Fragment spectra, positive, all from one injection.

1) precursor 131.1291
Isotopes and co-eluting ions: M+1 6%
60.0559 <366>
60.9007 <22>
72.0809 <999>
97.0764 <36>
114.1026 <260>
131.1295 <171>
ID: Ion formula C5H15N4+; adduct and structure open. Class: Organonitrogen compounds. Possibly formed in the source. Confidence 1.00. Retention time: 530 s. CE 30.
Assigned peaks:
72.0809 = C4H10N+ (loss of CH5N3)
114.1026 = C5H12N3+ (loss of NH3)
131.1295 = precursor

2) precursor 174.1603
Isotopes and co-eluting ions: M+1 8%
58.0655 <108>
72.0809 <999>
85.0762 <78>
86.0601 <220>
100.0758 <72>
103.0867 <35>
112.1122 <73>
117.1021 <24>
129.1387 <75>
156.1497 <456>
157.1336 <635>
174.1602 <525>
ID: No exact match. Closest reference: 3-hydroxypropionyl spermidine, NCCCNCCCCNC(=O)CCO ([M+H]+ 218.1863), shifted by -44.0262 (-C2H4O). Formula C8H19N3O, [M+H]+. The link is tentative. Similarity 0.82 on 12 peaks. Retention time: 539 s. CE 30.
Assigned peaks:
58.0655 = C3H8N+
72.0809 = C4H10N+
86.0601 = C4H8NO+ (loss of C4H12N2)
100.0758 = C5H10NO+ (loss of C3H10N2)
103.0867 = C4H11N2O+ (loss of C4H9N)
112.1122 = C7H14N+ (loss of CH6N2O)
117.1021 = C5H13N2O+ (loss of C3H7N)
129.1387 = C7H17N2+ (loss of CH3NO)
156.1497 = C8H18N3+ (loss of H2O)
157.1336 = C8H17N2O+ (loss of NH3)
174.1602 = precursor

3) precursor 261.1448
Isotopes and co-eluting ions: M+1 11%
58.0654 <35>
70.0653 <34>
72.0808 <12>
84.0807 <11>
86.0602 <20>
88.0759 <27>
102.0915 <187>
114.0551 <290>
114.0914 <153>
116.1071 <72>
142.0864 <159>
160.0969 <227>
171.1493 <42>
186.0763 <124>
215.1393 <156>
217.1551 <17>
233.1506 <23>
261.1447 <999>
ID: Ion C11H21N2O5+, likely [M+H]+ of C11H20N2O5; structure open. Class: Carboxylic acids and derivatives. Confidence 0.97. Retention time: 552 s. CE 30.
Possible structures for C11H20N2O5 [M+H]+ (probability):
16% O=C(O)C(CCN1CCC1C(=O)O)NCCCO (in silico)
84% something else
Assigned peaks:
58.0654 = C3H8N+
70.0653 = C4H8N+
72.0808 = C4H10N+
86.0602 = C4H8NO+
88.0759 = C4H10NO+
102.0915 = C5H12NO+
114.0551 = C5H8NO2+
114.0914 = C6H12NO+
116.1071 = C6H14NO+
142.0864 = C7H12NO2+
160.0969 = C7H14NO3+
171.1493 = C9H19N2O+ (loss of C2H2O4)
186.0763 = C8H12NO4+ (loss of C3H9NO)
215.1393 = C10H19N2O3+ (loss of CH2O2)
217.1551 = C10H21N2O3+ (loss of CO2)
233.1506 = C10H21N2O4+ (loss of CO)
261.1447 = precursor

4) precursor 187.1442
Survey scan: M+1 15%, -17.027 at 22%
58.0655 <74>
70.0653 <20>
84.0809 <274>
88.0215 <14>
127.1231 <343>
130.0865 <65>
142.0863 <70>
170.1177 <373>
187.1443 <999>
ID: Ion C9H19N2O2+, likely [M+H]+ of C9H18N2O2; structure open. Confidence 0.96. Retention time: 531 s. CE 30.
Possible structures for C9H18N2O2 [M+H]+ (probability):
44% 2-[1-(3-aminopropyl)pyrrolidin-2-yl]acetic acid, NCCCN1CCCC1CC(=O)O
56% something else
Assigned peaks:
58.0655 = C3H8N+
70.0653 = C4H8N+
84.0809 = C5H10N+
127.1231 = C7H15N2+ (loss of C2H4O2)
130.0865 = C6H12NO2+ (loss of C3H7N)
142.0863 = C7H12NO2+ (loss of C2H7N)
170.1177 = C9H16NO2+ (loss of NH3)
187.1443 = precursor

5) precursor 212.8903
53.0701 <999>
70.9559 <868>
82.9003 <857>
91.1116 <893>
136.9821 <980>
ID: Not annotated. Retention time: 530 s. CE 30.

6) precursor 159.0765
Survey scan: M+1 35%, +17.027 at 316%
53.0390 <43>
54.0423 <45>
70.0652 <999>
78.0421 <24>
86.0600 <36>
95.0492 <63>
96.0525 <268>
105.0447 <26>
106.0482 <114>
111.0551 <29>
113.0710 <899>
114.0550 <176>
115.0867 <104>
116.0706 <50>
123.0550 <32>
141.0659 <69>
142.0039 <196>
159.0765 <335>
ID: No annotation. Retention time: 528 s. CE 30.

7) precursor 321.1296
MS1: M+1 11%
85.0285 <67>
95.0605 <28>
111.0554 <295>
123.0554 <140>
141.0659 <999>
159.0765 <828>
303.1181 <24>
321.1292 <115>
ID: Ion C12H21N2O8+, likely [M+H]+ of C12H20N2O8; structure open. Confidence 1.00. Retention time: 527 s. CE 30.
Assigned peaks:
85.0285 = C4H5O2+
111.0554 = C5H7N2O+
123.0554 = C6H7N2O+
141.0659 = C6H9N2O2+
159.0765 = C6H11N2O3+
321.1292 = precursor

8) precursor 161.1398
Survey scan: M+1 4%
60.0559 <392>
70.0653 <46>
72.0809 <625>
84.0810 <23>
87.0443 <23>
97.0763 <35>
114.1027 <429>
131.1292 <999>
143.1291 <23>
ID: Ion C6H17N4O+, likely [M+H]+ of C6H16N4O; structure open. Class: Organonitrogen compounds. Confidence 0.99. Retention time: 534 s. CE 30.
Possible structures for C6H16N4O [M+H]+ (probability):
15% NC(N)=NCCCCNCO (in silico)
5% NCCCCN=C(N)NCO (in silico)
80% something else
Assigned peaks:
70.0653 = C4H8N+ (loss of C2H9N3O)
72.0809 = C4H10N+ (loss of C2H7N3O)
114.1027 = C5H12N3+ (loss of CH5NO)
131.1292 = C5H15N4+ (loss of CH2O)

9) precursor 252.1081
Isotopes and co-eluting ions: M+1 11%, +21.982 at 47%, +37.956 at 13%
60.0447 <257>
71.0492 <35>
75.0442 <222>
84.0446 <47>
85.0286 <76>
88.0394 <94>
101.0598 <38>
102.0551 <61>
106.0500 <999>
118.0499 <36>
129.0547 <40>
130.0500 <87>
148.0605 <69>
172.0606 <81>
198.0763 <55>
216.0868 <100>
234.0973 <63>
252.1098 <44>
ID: Ion C9H18NO7+, likely [M+H]+ of C9H17NO7; structure open. Class: Carboxylic acids and derivatives. Confidence 0.97. Retention time: 548 s. CE 30.
Possible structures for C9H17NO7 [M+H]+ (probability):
38% CC1OC(NC(CO)C(=O)O)C(O)C(O)C1O
13% CC1OC(OCC(N)C(=O)O)C(O)C(O)C1O
49% something else
Assigned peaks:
60.0447 = C2H6NO+
75.0442 = C3H7O2+
84.0446 = C4H6NO+
85.0286 = C4H5O2+
88.0394 = C3H6NO2+
102.0551 = C4H8NO2+
106.0500 = C3H8NO3+
129.0547 = C6H9O3+
130.0500 = C5H8NO3+
148.0605 = C5H10NO4+
172.0606 = C7H10NO4+ (loss of C2H8O3)
198.0763 = C9H12NO4+ (loss of 3 H2O)
216.0868 = C9H14NO5+ (loss of 2 H2O)
234.0973 = C9H16NO6+ (loss of H2O)
252.1098 = precursor

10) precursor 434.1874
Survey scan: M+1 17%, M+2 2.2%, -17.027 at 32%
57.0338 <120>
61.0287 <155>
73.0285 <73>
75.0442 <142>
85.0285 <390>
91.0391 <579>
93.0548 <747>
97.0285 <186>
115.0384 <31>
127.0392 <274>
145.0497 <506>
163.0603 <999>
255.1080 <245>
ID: Ion C15H32NO13+, likely [M+NH4]+ of C15H28O13; structure open. Class: Glycerolipids. Confidence 0.99. Retention time: 552 s. CE 30.
Possible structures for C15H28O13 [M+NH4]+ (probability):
9% OCC(O)COC1OC(COC2OC(CO)C(O)C(O)C2O)C(O)C(O)C1O
5% OCC1OC(OCC(O)COC2OC(CO)C(O)C(O)C2O)C(O)C(O)C1O
4% 2-(D-glucopyranosyloxy)-3-hydroxypropyl D-galactopyranoside, OCC(COC1OC(CO)C(O)C(O)C1O)OC1OC(CO)C(O)C(O)C1O
82% something else
Assigned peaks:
57.0338 = C3H5O+
61.0287 = C2H5O2+
73.0285 = C3H5O2+
75.0442 = C3H7O2+
85.0285 = C4H5O2+
91.0391 = C3H7O3+
93.0548 = C3H9O3+
97.0285 = C5H5O2+
127.0392 = C6H7O3+
145.0497 = C6H9O4+
163.0603 = C6H11O5+
255.1080 = C9H19O8+

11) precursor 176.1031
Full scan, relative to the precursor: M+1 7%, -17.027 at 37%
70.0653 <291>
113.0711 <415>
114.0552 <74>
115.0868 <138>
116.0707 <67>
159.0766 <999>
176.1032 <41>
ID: [M+H]+ of Citrulline (C6H13N3O3); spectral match. N=C(O)NCCCC(N)C(=O)O. Compound class: Organic acids and derivatives > Carboxylic acids and derivatives. Retention time: 524 s. CE 30.
Assigned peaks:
70.0653 = C4H8N+
113.0711 = C5H9N2O+ (loss of CH5NO2)
114.0552 = C5H8NO2+ (loss of CH6N2O)
115.0868 = C5H11N2O+ (loss of CH3NO2)
116.0707 = C5H10NO2+ (loss of CH4N2O)
159.0766 = C6H11N2O3+ (loss of NH3)
176.1032 = precursor

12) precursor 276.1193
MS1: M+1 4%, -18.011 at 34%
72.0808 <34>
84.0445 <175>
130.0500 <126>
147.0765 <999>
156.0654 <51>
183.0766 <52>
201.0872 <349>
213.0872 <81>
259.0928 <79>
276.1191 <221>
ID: Ion formula C10H18N3O6+; adduct and structure open. Class: Carboxylic acids and derivatives. Confidence 1.00. Retention time: 553 s. CE 30.
Assigned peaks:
84.0445 = C4H6NO+
130.0500 = C5H8NO3+
147.0765 = C5H11N2O3+
156.0654 = C7H10NO3+
183.0766 = C8H11N2O3+ (loss of C2H7NO3)
201.0872 = C8H13N2O4+ (loss of C2H5NO2)
213.0872 = C9H13N2O4+ (loss of CH5NO2)
259.0928 = C10H15N2O6+ (loss of NH3)
276.1191 = precursor

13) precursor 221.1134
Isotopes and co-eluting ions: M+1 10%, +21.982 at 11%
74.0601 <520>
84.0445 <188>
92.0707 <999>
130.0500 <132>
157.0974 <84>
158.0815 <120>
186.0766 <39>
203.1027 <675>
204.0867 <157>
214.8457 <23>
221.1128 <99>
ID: Ion C8H17N2O5+, likely [M+H]+ of C8H16N2O5; structure open. Class: Carboxylic acids and derivatives. Confidence 1.00. Retention time: 527 s. CE 30.
Possible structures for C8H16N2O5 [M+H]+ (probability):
14% CC(NC(=O)CCC(N)C(=O)O)C(O)O (in silico)
7% NC(CCC(=O)NC(CO)CO)C(=O)O (in silico)
79% something else
Assigned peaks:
74.0601 = C3H8NO+
84.0445 = C4H6NO+
92.0707 = C3H10NO2+
130.0500 = C5H8NO3+ (loss of C3H9NO2)
157.0974 = C7H13N2O2+ (loss of CH2O2 + H2O)
158.0815 = C7H12NO3+ (loss of CH5NO2)
203.1027 = C8H15N2O4+ (loss of H2O)
204.0867 = C8H14NO5+ (loss of NH3)
221.1128 = precursor

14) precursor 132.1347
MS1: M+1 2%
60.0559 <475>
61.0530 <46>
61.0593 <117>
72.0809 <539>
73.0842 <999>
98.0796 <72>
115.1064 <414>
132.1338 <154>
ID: Not annotated. Retention time: 531 s. CE 30.

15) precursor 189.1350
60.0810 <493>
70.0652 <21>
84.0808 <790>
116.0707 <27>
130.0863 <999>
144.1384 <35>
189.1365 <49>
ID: Ion formula C7H17N4O2+; adduct and structure open. Class: Carboxylic acids and derivatives. Confidence 1.00. Retention time: 547 s. CE 30.
Assigned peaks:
60.0810 = C3H10N+
84.0808 = C5H10N+
130.0863 = C6H12NO2+ (loss of CH5N3)
189.1365 = precursor

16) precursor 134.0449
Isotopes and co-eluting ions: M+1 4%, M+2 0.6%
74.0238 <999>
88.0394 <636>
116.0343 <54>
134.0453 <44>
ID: Aspartic acid, NC(CC(=O)O)C(=O)O; C4H7NO4, [M+H]+. No standard was run. Class: Carboxylic acids and derivatives. Confidence 0.97. Retention time: 549 s. CE 30.
Possible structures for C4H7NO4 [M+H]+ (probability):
97% Aspartic acid, NC(CC(=O)O)C(=O)O
3% something else
Assigned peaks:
74.0238 = C2H4NO2+ (loss of C2H4O2)
88.0394 = C3H6NO2+ (loss of CH2O2)
116.0343 = C4H6NO3+ (loss of H2O)
134.0453 = precursor

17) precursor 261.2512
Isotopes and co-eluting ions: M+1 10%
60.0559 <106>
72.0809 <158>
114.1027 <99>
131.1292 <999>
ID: Ion formula C10H29N8+; adduct and structure open. Class: Organonitrogen compounds. Confidence 0.99. Retention time: 529 s. CE 30.
Assigned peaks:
72.0809 = C4H10N+
114.1027 = C5H12N3+
131.1292 = C5H15N4+

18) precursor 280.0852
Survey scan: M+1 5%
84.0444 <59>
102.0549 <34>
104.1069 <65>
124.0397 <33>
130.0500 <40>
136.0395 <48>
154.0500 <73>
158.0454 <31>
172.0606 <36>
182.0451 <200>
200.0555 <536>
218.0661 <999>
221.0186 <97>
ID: Tentative composition C10H18NO6S+. Confidence 0.80. Retention time: 524 s. CE 30.
Assigned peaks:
84.0444 = C4H6NO+
104.1069 = C5H14NO+
130.0500 = C5H8NO3+
136.0395 = C7H6NO2+
154.0500 = C7H8NO3+
182.0451 = C8H8NO4+ (loss of C2H10O2S)
200.0555 = C8H10NO5+ (loss of C2H8OS)
218.0661 = C8H12NO6+ (loss of C2H6S)

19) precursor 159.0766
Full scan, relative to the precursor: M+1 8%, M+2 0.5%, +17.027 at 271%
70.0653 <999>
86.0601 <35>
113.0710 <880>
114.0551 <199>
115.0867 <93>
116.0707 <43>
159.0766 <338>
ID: Ion formula C6H11N2O3+; adduct and structure open. Class: Carboxylic acids and derivatives. Confidence 1.00. Retention time: 524 s. CE 30.
Assigned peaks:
70.0653 = C4H8N+ (loss of C2H3NO3)
113.0710 = C5H9N2O+ (loss of CH2O2)
114.0551 = C5H8NO2+ (loss of CH3NO)
115.0867 = C5H11N2O+ (loss of CO2)
116.0707 = C5H10NO2+ (loss of HNCO)
159.0766 = precursor

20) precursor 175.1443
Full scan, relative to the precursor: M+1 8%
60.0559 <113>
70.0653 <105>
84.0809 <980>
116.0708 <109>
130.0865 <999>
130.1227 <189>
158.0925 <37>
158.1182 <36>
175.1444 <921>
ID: Ion C8H19N2O2+, likely [M+H]+ of C8H18N2O2; structure open. Class: Carboxylic acids and derivatives. Confidence 0.80. Retention time: 547 s. CE 30.
Possible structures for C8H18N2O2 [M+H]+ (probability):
38% N6,N6-Dimethyllysine, CN(C)CCCCC(N)C(=O)O
5% 2-amino-6-(ethylamino)hexanoic acid, CCNCCCCC(N)C(=O)O
57% something else
Assigned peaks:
70.0653 = C4H8N+
84.0809 = C5H10N+ (loss of C3H9NO2)
116.0708 = C5H10NO2+ (loss of C3H9N)
130.0865 = C6H12NO2+ (loss of C2H7N)
130.1227 = C7H16NO+ (loss of CH3NO)
175.1444 = precursor

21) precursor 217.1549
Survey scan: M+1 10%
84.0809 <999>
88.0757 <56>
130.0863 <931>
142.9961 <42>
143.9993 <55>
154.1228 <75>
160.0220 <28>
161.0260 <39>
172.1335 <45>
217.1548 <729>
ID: Ion C10H21N2O3+, likely [M+H]+ of C10H20N2O3; structure open. Class: Carboxylic acids and derivatives. Confidence 0.98. Retention time: 526 s. CE 30.
Possible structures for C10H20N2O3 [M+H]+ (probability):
6% 2-amino-6-morpholin-4-ylhexanoic acid, NC(CCCCN1CCOCC1)C(=O)O
4% NC(CCCCNCCCC=O)C(=O)O (in silico)
90% something else
Assigned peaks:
84.0809 = C5H10N+
88.0757 = C4H10NO+
130.0863 = C6H12NO2+ (loss of C4H9NO)
154.1228 = C9H16NO+ (loss of CH5NO2)
172.1335 = C9H18NO2+ (loss of CH3NO)
217.1548 = precursor

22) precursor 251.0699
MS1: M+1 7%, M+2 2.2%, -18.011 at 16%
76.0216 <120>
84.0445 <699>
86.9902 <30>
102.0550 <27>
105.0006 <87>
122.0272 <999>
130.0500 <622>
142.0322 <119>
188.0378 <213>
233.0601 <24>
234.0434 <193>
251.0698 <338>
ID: Level 2: gamma-Glutamylcysteine | C8H14N2O5S | [M+H]+ | NC(CCC(=O)NC(CS)C(=O)O)C(=O)O. Belongs to Organic acids and derivatives > Carboxylic acids and derivatives. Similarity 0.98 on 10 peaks. Retention time: 539 s. CE 30.
Assigned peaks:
76.0216 = C2H6NS+
84.0445 = C4H6NO+
86.9902 = C3H3OS+
102.0550 = C4H8NO2+
105.0006 = C3H5O2S+
122.0272 = C3H8NO2S+
130.0500 = C5H8NO3+
142.0322 = C6H8NOS+
188.0378 = C7H10NO3S+ (loss of CH5NO2)
234.0434 = C8H12NO5S+ (loss of NH3)
251.0698 = precursor

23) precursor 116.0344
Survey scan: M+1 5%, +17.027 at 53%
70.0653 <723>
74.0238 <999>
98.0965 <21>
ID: Ion formula C4H6NO3+; adduct and structure open. Confidence 1.00. Retention time: 547 s. CE 30.
Possible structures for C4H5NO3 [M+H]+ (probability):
22% 3-aminooxolane-2,5-dione, NC1CC(=O)OC1=O
5% 4-oxoazetidine-2-carboxylic acid, O=C1CC(C(=O)O)N1
73% something else
Assigned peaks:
74.0238 = C2H4NO2+ (loss of C2H2O)

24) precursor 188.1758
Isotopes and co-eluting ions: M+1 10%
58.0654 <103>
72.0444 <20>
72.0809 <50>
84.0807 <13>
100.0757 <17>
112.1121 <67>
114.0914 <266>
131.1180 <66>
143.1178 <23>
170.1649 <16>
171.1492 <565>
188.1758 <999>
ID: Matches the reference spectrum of N8-Acetylspermidine. Formula C9H21N3O, ion [M+H]+, structure CC(O)=NCCCCNCCCN. Class: Carboximidic acids and derivatives. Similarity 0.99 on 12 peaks. Retention time: 529 s. CE 30.
Assigned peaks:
58.0654 = C3H8N+
72.0444 = C3H6NO+
72.0809 = C4H10N+
84.0807 = C5H10N+
100.0757 = C5H10NO+ (loss of C4H12N2)
112.1121 = C7H14N+ (loss of C2H8N2O)
114.0914 = C6H12NO+ (loss of C3H10N2)
131.1180 = C6H15N2O+ (loss of C3H7N)
143.1178 = C7H15N2O+ (loss of C2H7N)
170.1649 = C9H20N3+ (loss of H2O)
171.1492 = C9H19N2O+ (loss of NH3)
188.1758 = precursor

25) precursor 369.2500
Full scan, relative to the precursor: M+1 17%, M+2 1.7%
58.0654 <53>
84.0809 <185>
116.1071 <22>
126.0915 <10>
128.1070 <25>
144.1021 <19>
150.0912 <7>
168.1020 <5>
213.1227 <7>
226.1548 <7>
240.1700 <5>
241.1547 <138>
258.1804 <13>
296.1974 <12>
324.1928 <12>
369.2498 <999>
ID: Tentative composition C18H33N4O4+. Confidence 0.81. Retention time: 543 s. CE 30.
Assigned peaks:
58.0654 = C3H8N+
84.0809 = C5H10N+
116.1071 = C6H14NO+
126.0915 = C7H12NO+
128.1070 = C7H14NO+
144.1021 = C7H14NO2+
241.1547 = C12H21N2O3+
296.1974 = C15H26N3O3+ (loss of C3H7NO)
324.1928 = C16H26N3O4+ (loss of C2H7N)
369.2498 = precursor

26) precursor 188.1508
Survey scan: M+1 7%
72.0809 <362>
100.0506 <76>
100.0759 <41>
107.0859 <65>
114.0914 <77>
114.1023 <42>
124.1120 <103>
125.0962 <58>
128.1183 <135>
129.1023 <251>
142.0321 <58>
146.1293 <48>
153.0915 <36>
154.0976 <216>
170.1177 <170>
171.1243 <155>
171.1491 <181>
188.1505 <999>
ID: Ion C7H18N5O+, likely [M+H]+ of C7H17N5O; structure open. Class: Carboxylic acids and derivatives. Confidence 0.99. Retention time: 540 s. CE 30.
Possible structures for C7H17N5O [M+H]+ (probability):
7% N=C(N)NCCCCNC(=O)CN (in silico)
5% N=C(N)NCC(=O)NCCCCN (in silico)
88% something else
Assigned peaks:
72.0809 = C4H10N+
100.0506 = C3H6N3O+ (loss of C4H12N2)
100.0759 = C5H10NO+ (loss of C2H8N4)
114.1023 = C5H12N3+ (loss of C2H6N2O)
128.1183 = C6H14N3+ (loss of CH4N2O)
129.1023 = C6H13N2O+ (loss of CH5N3)
146.1293 = C6H16N3O+ (loss of CH2N2)
171.1243 = C7H15N4O+ (loss of NH3)
188.1505 = precursor

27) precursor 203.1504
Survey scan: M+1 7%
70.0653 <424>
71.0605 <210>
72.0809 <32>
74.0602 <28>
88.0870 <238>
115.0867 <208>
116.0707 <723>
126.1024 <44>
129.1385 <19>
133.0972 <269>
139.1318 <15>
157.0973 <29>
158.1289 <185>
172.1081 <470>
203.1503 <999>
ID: Symmetric dimethylarginine, C8H18N4O2, [M+H]+, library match (level 2). SMILES CN=C(NC)NCCCC(N)C(=O)O The isomer N,N-dimethylarginine (CN(C)C(N)=NCCCC(N)C(=O)O) fits about as well. Belongs to Organic acids and derivatives / Carboxylic acids and derivatives. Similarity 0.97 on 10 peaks. Retention time: 526 s. CE 30.
Assigned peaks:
70.0653 = C4H8N+
71.0605 = C3H7N2+
72.0809 = C4H10N+
88.0870 = C3H10N3+
115.0867 = C5H11N2O+ (loss of C3H8N2O)
116.0707 = C5H10NO2+ (loss of C3H9N3)
126.1024 = C6H12N3+ (loss of C2H7NO2)
133.0972 = C5H13N2O2+ (loss of C3H6N2)
158.1289 = C7H16N3O+ (loss of CH3NO)
172.1081 = C7H14N3O2+ (loss of CH5N)
203.1503 = precursor

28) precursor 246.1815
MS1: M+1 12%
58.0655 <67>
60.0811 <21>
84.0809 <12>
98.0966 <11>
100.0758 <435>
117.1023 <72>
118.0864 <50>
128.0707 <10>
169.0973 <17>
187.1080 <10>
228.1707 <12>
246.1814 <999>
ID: Ion C11H24N3O3+, likely [M]+ of C11H24N3O3; structure open. Class: Carboxylic acids and derivatives. Confidence 0.71. Retention time: 549 s. CE 30.
Possible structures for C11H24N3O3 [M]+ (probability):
22% C[N+](C)(C)CC(=O)NCCCCC(N)C(=O)O
12% C[N+](C)(C)CC(=O)NC(CCCCN)C(=O)O (in silico)
66% something else
Assigned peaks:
58.0655 = C3H8N+
60.0811 = C3H10N+
100.0758 = C5H10NO+
117.1023 = C5H13N2O+
118.0864 = C5H12NO2+
246.1814 = precursor

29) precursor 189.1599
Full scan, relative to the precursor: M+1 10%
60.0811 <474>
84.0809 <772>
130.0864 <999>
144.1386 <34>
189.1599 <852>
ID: Ion formula C9H21N2O2+; adduct and structure open. Class: Carboxylic acids and derivatives. Confidence 1.00. Retention time: 548 s. CE 30.
Assigned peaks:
60.0811 = C3H10N+
84.0809 = C5H10N+
130.0864 = C6H12NO2+ (loss of C3H9N)
189.1599 = precursor

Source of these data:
Species: Arabidopsis thaliana
Instrument: Thermo Q Exactive HF hybrid Orbitrap
Run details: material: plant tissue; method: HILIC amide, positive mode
Title: Arabidopsis Nit1 knockout metabolomics
Accession: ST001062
